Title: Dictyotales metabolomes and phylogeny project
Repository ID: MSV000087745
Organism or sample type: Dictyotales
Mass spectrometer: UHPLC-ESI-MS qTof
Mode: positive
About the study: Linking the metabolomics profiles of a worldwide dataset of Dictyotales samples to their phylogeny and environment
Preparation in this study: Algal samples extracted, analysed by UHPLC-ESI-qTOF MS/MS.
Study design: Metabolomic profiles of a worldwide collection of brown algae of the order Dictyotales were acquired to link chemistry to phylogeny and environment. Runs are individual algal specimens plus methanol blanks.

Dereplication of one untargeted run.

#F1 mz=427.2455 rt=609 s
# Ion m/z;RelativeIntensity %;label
427.2461;5;C24H36NaO5+ precursor
368.2282;25;
367.2242;100;C22H32NaO3+ (loss of C2H4O2)
366.2148;5;
365.2088;18;C22H30NaO3+ (loss of C2H6O2)
145.1010;4;
131.0848;3;
119.0851;3;
95.0860;4;
Result: Ion C24H36NaO5+, likely [M+Na]+ of C24H36O5; structure open. Class: Prenol lipids. (p = 0.95).
Possible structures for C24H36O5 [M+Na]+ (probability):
  CC(=O)OC1C(C)=CC(O)CC(C)=CCCC(C)=CC=C(C(C)C)C1OC(C)=O: 7%
  CC(=O)OC1CC(C)=CC(=O)CC(C)C=CC2(C)CCC(C(C)(C)OC(C)=O)C12: 6%
  not listed: 87%

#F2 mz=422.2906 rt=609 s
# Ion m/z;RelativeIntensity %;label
365.2110;42;
303.2382;32;
286.2232;24;
285.2222;100;C20H29O+
283.2056;26;
267.2108;27;
229.1591;49;C16H21O+
215.1416;23;
211.1470;37;C16H19+
201.1640;32;C15H21+
199.1469;35;C15H19+
197.1334;26;C15H17+
185.1328;23;C14H17+
171.1182;27;
159.1177;29;C12H15+
157.0998;24;
145.1010;49;C11H13+
143.0865;22;
131.0853;32;C10H11+
121.1014;22;C9H13+
119.0851;35;C9H11+
109.1006;30;C8H13+
107.0845;35;
105.0708;25;C8H9+
95.0857;32;C7H11+
93.0700;21;C7H9+
81.0701;25;C6H9+
69.0705;24;C5H9+
Result: Ion C24H40NO5+, likely [M+NH4]+ of C24H36O5; structure open. (p = 0.99)

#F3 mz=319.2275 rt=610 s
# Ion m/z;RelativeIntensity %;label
301.2149;22;C20H29O2+ (loss of H2O)
203.1432;51;C14H19O+
197.1345;18;
187.1506;19;
167.1061;26;C10H15O2+
161.0967;13;C11H13O+
157.1017;18;C12H13+
151.1110;37;C10H15O+
145.1002;18;C11H13+
143.0849;23;C11H11+
139.1105;24;
135.0799;19;C9H11O+
133.1012;30;C10H13+
131.0852;13;C10H11+
127.1113;12;C8H15O+
125.0599;21;C7H9O2+
123.1166;100;C9H15+
121.1008;89;C9H13+
119.0850;23;C9H11+
109.1023;44;
107.0853;57;C8H11+
105.0697;35;C8H9+
97.0655;14;C6H9O+
95.0852;29;C7H11+
95.0485;15;C6H7O+
93.0692;24;C7H9+
91.0542;17;C7H7+
81.0693;51;C6H9+
Result: Ion formula C20H31O3+; adduct and structure open. (p = 1.00)

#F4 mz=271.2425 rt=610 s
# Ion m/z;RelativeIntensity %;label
271.2430;83;C20H31+ precursor
269.2262;25;
215.1781;35;
201.1662;22;
180.0797;23;
175.1479;28;C13H19+ (loss of C7H12)
173.1319;53;C13H17+ (loss of C7H14)
163.1481;19;C12H19+
161.1318;25;C12H17+
159.1170;72;C12H15+
157.0997;28;
149.1326;26;C11H17+
147.1164;41;C11H15+
145.1026;44;
143.0855;20;C11H11+
135.1165;23;C10H15+
133.1006;41;C10H13+
131.0854;32;C10H11+
123.1159;28;C9H15+
121.1011;35;C9H13+
119.0852;69;C9H11+
109.1016;35;C8H13+
107.0857;64;C8H11+
105.0701;100;C8H9+
95.0859;58;C7H11+
93.0693;34;C7H9+
91.0545;25;C7H7+
81.0694;40;C6H9+
Result: Ion formula C20H31+; adduct and structure open. (p = 1.00)

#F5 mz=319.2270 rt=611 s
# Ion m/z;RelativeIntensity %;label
301.2160;15;C20H29O2+ (loss of H2O)
283.2041;13;C20H27O+ (loss of 2 H2O)
203.1445;45;
197.1322;25;
187.1470;17;
171.1178;13;C13H15+
167.1063;37;C10H15O2+
161.0969;13;C11H13O+
157.1008;13;C12H13+
151.1120;21;C10H15O+
149.0951;13;C10H13O+
145.1009;16;C11H13+
143.0847;14;C11H11+
139.1106;26;
133.0998;30;
131.0846;16;C10H11+
127.1105;21;
125.0578;30;
123.1162;100;C9H15+
121.1015;90;C9H13+
119.0861;18;C9H11+
109.1017;35;C8H13+
107.0854;45;C8H11+
105.0694;41;C8H9+
95.0853;24;C7H11+
93.0699;23;C7H9+
91.0544;14;C7H7+
81.0700;40;C6H9+
Result: Ion formula C20H31O3+; adduct and structure open. (p = 1.00)

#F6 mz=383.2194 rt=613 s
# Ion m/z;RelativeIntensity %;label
383.2162;12;C22H32NaO4+ precursor
325.2139;6;C20H30NaO2+ (loss of C2H2O2)
324.1999;19;
323.1971;100;C20H28NaO2+ (loss of C2H4O2)
109.1010;3;
Result: Ion C22H32NaO4+, likely [M+Na]+ of C22H32O4; structure open. Class: Prenol lipids. (p = 0.96).
Possible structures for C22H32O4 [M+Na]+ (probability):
  C=CC1(C)CC2=CCC3C(C)(C(=O)O)CCCC3(C)C2CC1OC(C)=O: 18%
  not listed: 82%

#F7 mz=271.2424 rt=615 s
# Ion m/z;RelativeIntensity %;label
271.2402;71;C20H31+ precursor
269.2312;23;
215.1769;22;
201.1614;36;
199.1505;20;
180.0807;37;
175.1466;21;
173.1351;20;
167.0733;22;
159.1161;36;C12H15+
149.1317;37;C11H17+
147.1169;34;C11H15+
145.1010;36;C11H13+
135.1181;19;
133.1019;45;C10H13+
131.0865;38;C10H11+
123.1149;20;
121.1005;35;C9H13+
119.0850;55;C9H11+
109.1004;41;C8H13+
107.0865;34;C8H11+
105.0696;100;C8H9+
95.0851;49;C7H11+
93.0695;72;C7H9+
91.0538;21;C7H7+
81.0705;28;C6H9+
79.0530;26;
69.0705;23;C5H9+
Result: Ion formula C20H31+; adduct and structure open. (p = 1.00)

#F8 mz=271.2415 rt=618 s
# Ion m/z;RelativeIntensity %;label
271.2419;100;C20H31+ precursor
215.1792;39;C16H23+ (loss of C4H8)
201.1631;28;C15H21+ (loss of C5H10)
189.1632;16;C14H21+ (loss of C6H10)
187.1481;29;C14H19+ (loss of C6H12)
180.0825;25;
175.1491;18;C13H19+ (loss of C7H12)
173.1330;34;C13H17+ (loss of C7H14)
163.1470;20;
161.1321;34;C12H17+
159.1178;46;C12H15+
149.1321;44;C11H17+
147.1169;64;C11H15+
145.1013;51;C11H13+
135.1170;28;C10H15+
133.1012;40;C10H13+
131.0836;43;
123.1160;30;C9H15+
121.1020;39;C9H13+
119.0854;88;C9H11+
117.0697;16;C9H9+
109.1017;63;C8H13+
107.0860;73;C8H11+
105.0696;48;C8H9+
95.0857;52;C7H11+
93.0706;60;C7H9+
91.0550;25;C7H7+
81.0697;54;C6H9+
Result: Ion formula C20H31+; adduct and structure open. (p = 1.00)

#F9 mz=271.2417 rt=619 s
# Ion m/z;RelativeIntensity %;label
271.2418;100;C20H31+ precursor
215.1787;39;C16H23+ (loss of C4H8)
201.1643;27;C15H21+ (loss of C5H10)
189.1647;16;C14H21+ (loss of C6H10)
187.1484;29;C14H19+ (loss of C6H12)
175.1482;20;C13H19+ (loss of C7H12)
173.1324;33;C13H17+ (loss of C7H14)
161.1323;32;C12H17+
159.1166;47;C12H15+
157.1003;12;C12H13+
149.1323;29;C11H17+
147.1165;37;C11H15+
145.1011;35;C11H13+
135.1162;20;C10H15+
133.1009;26;C10H13+
131.0858;28;C10H11+
123.1169;18;C9H15+
121.1015;39;C9H13+
119.0856;63;C9H11+
109.1007;40;C8H13+
107.0853;46;C8H11+
105.0699;54;C8H9+
95.0856;38;C7H11+
93.0700;44;C7H9+
91.0543;21;C7H7+
81.0699;37;C6H9+
69.0699;17;C5H9+
55.0542;15;C4H7+
Result: Ion formula C20H31+; adduct and structure open. (p = 1.00)

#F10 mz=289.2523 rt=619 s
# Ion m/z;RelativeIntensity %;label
272.2494;25;C20H32+•
271.2420;100;C20H31+ (loss of H2O)
217.1950;14;C16H25+ (loss of C4H8O)
215.1789;61;C16H23+ (loss of C4H10O)
201.1634;30;C15H21+ (loss of C5H12O)
187.1484;23;C14H19+
175.1488;14;C13H19+
173.1326;27;C13H17+
161.1329;39;C12H17+
159.1168;42;C12H15+
149.1320;26;C11H17+
147.1166;40;C11H15+
145.1006;31;C11H13+
135.1160;32;C10H15+
133.1009;29;C10H13+
131.0851;25;C10H11+
123.1167;36;C9H15+
121.1009;44;C9H13+
119.0845;44;C9H11+
109.1006;73;C8H13+
107.0854;62;C8H11+
105.0699;63;C8H9+
95.0853;48;C7H11+
93.0695;37;C7H9+
91.0535;13;C7H7+
81.0700;46;C6H9+
79.0544;14;C6H7+
55.0539;17;C4H7+
Result: Ion formula C20H33O+; adduct and structure open. (p = 1.00)

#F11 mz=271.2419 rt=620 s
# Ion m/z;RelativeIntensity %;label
271.2419;100;C20H31+ precursor
215.1787;37;C16H23+ (loss of C4H8)
201.1644;33;C15H21+ (loss of C5H10)
189.1643;14;C14H21+ (loss of C6H10)
187.1484;28;C14H19+ (loss of C6H12)
175.1480;23;C13H19+ (loss of C7H12)
173.1327;27;C13H17+ (loss of C7H14)
163.1476;16;C12H19+
161.1323;33;C12H17+
159.1160;48;C12H15+
149.1330;23;C11H17+
147.1166;32;C11H15+
145.1015;33;C11H13+
135.1165;24;C10H15+
133.1004;21;C10H13+
131.0852;30;C10H11+
123.1168;22;C9H15+
121.1009;37;C9H13+
119.0851;49;C9H11+
109.1010;42;C8H13+
107.0852;46;C8H11+
105.0699;58;C8H9+
95.0857;43;C7H11+
93.0702;39;C7H9+
91.0542;17;C7H7+
81.0697;36;C6H9+
79.0539;13;C6H7+
69.0698;16;C5H9+
Result: Ion formula C20H31+; adduct and structure open. (p = 1.00)

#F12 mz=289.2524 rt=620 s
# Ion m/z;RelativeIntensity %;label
272.2452;17;
271.2418;100;C20H31+ (loss of H2O)
215.1799;63;C16H23+ (loss of C4H10O)
201.1641;18;C15H21+ (loss of C5H12O)
189.1646;13;C14H21+
187.1479;25;C14H19+
175.1471;15;
173.1324;35;C13H17+
163.1475;15;C12H19+
161.1320;62;C12H17+
159.1169;46;C12H15+
149.1323;29;C11H17+
147.1170;36;C11H15+
145.1002;27;C11H13+
135.1166;27;C10H15+
133.1022;31;
131.0852;24;C10H11+
123.1165;37;C9H15+
121.1008;49;C9H13+
119.0856;41;C9H11+
109.1014;70;C8H13+
107.0859;65;C8H11+
105.0706;57;C8H9+
95.0854;49;C7H11+
93.0700;51;C7H9+
91.0541;15;C7H7+
81.0696;49;C6H9+
79.0539;13;C6H7+
Result: Ion formula C20H33O+; adduct and structure open. (p = 1.00)

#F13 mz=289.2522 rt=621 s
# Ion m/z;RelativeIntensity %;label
272.2460;20;
271.2421;100;C20H31+ (loss of H2O)
215.1794;64;C16H23+ (loss of C4H10O)
201.1640;22;C15H21+ (loss of C5H12O)
187.1483;19;C14H19+
177.1635;19;C13H21+
175.1476;15;C13H19+
173.1322;30;C13H17+
163.1482;14;C12H19+
161.1326;50;C12H17+
159.1167;43;C12H15+
149.1324;24;C11H17+
147.1162;34;C11H15+
145.1011;26;C11H13+
135.1161;34;C10H15+
133.1017;21;C10H13+
131.0853;25;C10H11+
123.1171;31;C9H15+
121.1009;40;C9H13+
119.0855;41;C9H11+
109.1014;62;C8H13+
107.0857;50;C8H11+
105.0703;50;C8H9+
95.0854;45;C7H11+
93.0700;41;C7H9+
91.0542;18;C7H7+
81.0699;44;C6H9+
69.0698;15;C5H9+
Result: Ion formula C20H33O+; adduct and structure open. Class: Prenol lipids. (p = 1.00)

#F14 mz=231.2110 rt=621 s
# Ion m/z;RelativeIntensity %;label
231.2094;73;C17H27+ precursor
176.1519;19;
175.1478;97;C13H19+ (loss of C4H8)
163.1483;12;C12H19+ (loss of C5H8)
161.1324;37;C12H17+ (loss of C5H10)
159.1241;11;
149.1324;100;C11H17+ (loss of C6H10)
147.1176;18;C11H15+ (loss of C6H12)
136.1213;10;
135.1168;90;C10H15+ (loss of C7H12)
133.1006;30;C10H13+ (loss of C7H14)
123.1176;31;C9H15+
121.1011;77;C9H13+
119.0854;46;C9H11+
110.1029;15;
109.1013;81;C8H13+
107.0861;77;C8H11+
105.0707;49;C8H9+
97.1013;18;C7H13+
95.0854;98;C7H11+
94.0718;13;
93.0695;91;C7H9+
91.0544;59;C7H7+
83.0852;21;C6H11+
81.0709;92;C6H9+
79.0538;41;C6H7+
67.0545;12;C5H7+
55.0538;21;C4H7+
Result: Ion formula C17H27+; adduct and structure open. (p = 1.00)

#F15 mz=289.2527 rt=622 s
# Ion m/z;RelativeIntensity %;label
272.2461;19;
271.2420;100;C20H31+ (loss of H2O)
215.1794;64;C16H23+ (loss of C4H10O)
201.1629;18;C15H21+ (loss of C5H12O)
187.1463;17;
177.1650;14;
175.1478;14;C13H19+
173.1326;21;C13H17+
163.1472;13;C12H19+
161.1322;44;C12H17+
159.1165;35;C12H15+
149.1323;22;C11H17+
147.1166;24;C11H15+
145.1008;23;C11H13+
135.1161;29;C10H15+
133.1009;18;C10H13+
131.0851;16;C10H11+
123.1165;31;C9H15+
121.1009;37;C9H13+
119.0853;32;C9H11+
109.1016;58;C8H13+
107.0859;49;C8H11+
105.0703;41;C8H9+
95.0858;45;C7H11+
93.0699;37;C7H9+
91.0550;13;C7H7+
81.0699;44;C6H9+
69.0702;16;C5H9+
Result: Ion formula C20H33O+; adduct and structure open. Class: Prenol lipids. (p = 1.00)

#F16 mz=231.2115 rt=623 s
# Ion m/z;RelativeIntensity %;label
231.2093;44;
229.2062;12;
176.1504;17;
175.1470;66;
163.1559;11;
161.1445;14;
161.1324;33;C12H17+ (loss of C5H10)
159.1181;21;
149.1319;59;C11H17+ (loss of C6H10)
147.1190;29;
136.1193;13;
135.1171;70;C10H15+ (loss of C7H12)
133.0994;21;
123.1190;23;
121.1009;58;C9H13+
119.0864;31;C9H11+
109.1003;60;C8H13+
107.0856;81;C8H11+
105.0710;61;
97.1012;16;C7H13+
95.0850;100;C7H11+
93.0697;81;C7H9+
91.0541;27;C7H7+
83.0847;11;C6H11+
81.0693;64;C6H9+
79.0626;11;
79.0532;20;
55.0539;12;C4H7+
Result: Ion formula C17H27+; adduct and structure open. (p = 1.00).
Possible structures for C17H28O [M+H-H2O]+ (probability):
  OC1(C2CCC3CCCCC3C2)C2CCCCC21: 11%
  8-(cyclohepten-1-yl)spiro[4.5]decan-8-ol, OC1(C2=CCCCCC2)CCC2(CCCC2)CC1: 5%
  di(cycloocten-1-yl)methanol, OC(C1=CCCCCCC1)C1=CCCCCCC1: 4%
  not listed: 80%

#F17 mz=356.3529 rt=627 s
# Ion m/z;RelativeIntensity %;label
339.3459;22;
338.3417;100;C22H44NO+ (loss of H2O)
322.3293;7;
321.3156;23;C22H41O+ (loss of H2O + NH3)
303.3039;15;C22H39+ (loss of 2 H2O + NH3)
295.2021;13;
149.1351;7;
135.1179;11;
128.1062;8;C7H14NO+
125.1308;9;
125.0951;9;C8H13O+
123.1157;9;
121.1009;8;C9H13+
114.0917;19;C6H12NO+
111.1167;17;C8H15+
111.0801;10;C7H11O+
109.1005;10;C8H13+
107.0853;14;C8H11+
100.0755;18;C5H10NO+
97.1012;27;C7H13+
97.0644;13;C6H9O+
95.0856;20;C7H11+
86.0586;7;
83.0851;26;C6H11+
81.0693;11;C6H9+
71.0854;7;C5H11+
69.0695;9;C5H9+
57.0699;16;C4H9+
Result: Ion formula C22H46NO2+; adduct and structure open. Class: Fatty Acyls. (p = 1.00)

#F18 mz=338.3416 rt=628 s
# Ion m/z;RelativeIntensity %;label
338.3450;100;C22H44NO+ precursor
321.3168;54;C22H41O+ (loss of NH3)
304.3167;25;
303.3020;30;
212.2026;33;
177.1627;25;
163.1484;29;C12H19+
149.1308;27;
139.1120;32;C9H15O+
135.1172;51;C10H15+
128.1074;35;C7H14NO+
125.1322;32;C9H17+
125.0957;28;C8H13O+
121.1014;37;C9H13+
114.0932;37;
111.1178;42;C8H15+
111.0812;41;C7H11O+
109.1006;54;C8H13+
100.0757;37;C5H10NO+
97.1017;92;C7H13+
97.0645;26;C6H9O+
95.0852;57;C7H11+
93.0692;27;C7H9+
83.0846;100;C6H11+
81.0695;39;C6H9+
69.0698;35;C5H9+
57.0694;46;C4H9+
55.0543;34;C4H7+
Result: C22H43NO, seen as [M+H]+: FA 22:1 amide. (fatty acid amide) May be an in-source fragment of F17.

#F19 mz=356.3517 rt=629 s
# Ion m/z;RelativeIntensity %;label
339.3455;23;
338.3420;100;C22H44NO+ (loss of H2O)
322.3174;5;
321.3154;23;C22H41O+ (loss of H2O + NH3)
303.3042;12;C22H39+ (loss of 2 H2O + NH3)
156.1380;6;C9H18NO+
149.1318;10;C11H17+
142.1234;5;C8H16NO+
139.1106;6;
135.1176;9;C10H15+
128.1070;9;C7H14NO+
123.1175;5;C9H15+
121.1009;8;C9H13+
114.0910;11;C6H12NO+
111.1165;11;C8H15+
111.0795;6;C7H11O+
109.1005;10;C8H13+
107.0858;6;C8H11+
100.0760;9;C5H10NO+
97.1012;22;C7H13+
97.0651;9;C6H9O+
95.0853;13;C7H11+
93.0706;6;C7H9+
83.0860;19;C6H11+
81.0698;8;C6H9+
69.0696;11;C5H9+
57.0698;15;C4H9+
55.0542;11;C4H7+
Result: Ion C22H46NO2+, likely [M+H]+ of C22H45NO2; structure open. Class: Fatty Acyls. (p = 0.87)

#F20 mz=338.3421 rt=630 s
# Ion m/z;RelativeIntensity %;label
338.3471;100;
321.3148;34;C22H41O+ (loss of NH3)
303.3068;48;
226.2178;18;C14H28NO+
170.1543;19;C10H20NO+
167.1435;18;C11H19O+
142.1224;23;C8H16NO+
135.1181;45;
128.1069;24;C7H14NO+
125.0955;37;C8H13O+
123.1188;18;
121.1013;45;C9H13+
114.0914;57;C6H12NO+
111.1166;34;C8H15+
111.0810;27;C7H11O+
109.1008;41;C8H13+
107.0848;30;C8H11+
100.0741;44;
97.1011;71;C7H13+
97.0648;22;C6H9O+
95.0848;57;C7H11+
93.0698;29;C7H9+
83.0853;74;C6H11+
81.0697;24;C6H9+
71.0854;20;C5H11+
69.0699;49;C5H9+
57.0700;31;C4H9+
55.0541;36;C4H7+
Result: [M+H]+ of FA 22:1 amide, C22H43NO; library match, given at the level the spectrum supports. Compound class: fatty acid amide. Co-elutes with F17, which gives this ion as a fragment: possibly formed in the source.

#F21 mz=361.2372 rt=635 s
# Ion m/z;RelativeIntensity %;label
301.2150;29;C20H29O2+ (loss of C2H4O2)
283.2077;48;
273.2222;17;C19H29O+ (loss of C3H4O3)
215.1406;19;
213.1648;14;C16H21+
198.1354;16;
197.1321;100;C15H17+
187.1475;23;C14H19+
185.1311;18;
182.1076;23;
171.1171;16;C13H15+
169.1024;20;
161.0960;17;C11H13O+
159.1179;28;
157.1006;30;C12H13+
156.0924;15;C12H12+•
155.0856;24;C12H11+
147.1157;20;
145.1000;44;
143.0836;22;
133.1002;28;C10H13+
131.0851;20;C10H11+
127.1112;43;C8H15O+
119.0851;36;C9H11+
109.1016;34;C8H13+
107.0852;43;C8H11+
105.0706;28;C8H9+
81.0695;14;C6H9+
Result: Ion formula C22H33O4+; adduct and structure open. (p = 1.00)

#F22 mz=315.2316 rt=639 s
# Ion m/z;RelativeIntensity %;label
255.2175;39;
255.2061;48;
200.1515;30;
199.1511;45;
185.1303;38;
171.1171;67;C13H15+
169.1003;24;C13H13+
159.1173;78;C12H15+
157.1014;68;C12H13+
149.0985;40;
147.1225;23;
145.1001;55;
144.0942;24;C11H12+•
143.0857;55;C11H11+
133.0999;39;
131.0857;78;C10H11+
128.0630;25;C10H8+•
121.1013;36;C9H13+
119.0855;66;C9H11+
117.0681;30;
109.1017;32;C8H13+
107.0850;52;C8H11+
105.0697;100;C8H9+
95.0859;43;C7H11+
93.0698;58;C7H9+
91.0541;34;C7H7+
85.0649;22;C5H9O+
81.0703;92;C6H9+
Result: Ion formula C21H31O2+; adduct and structure open. (p = 0.99)
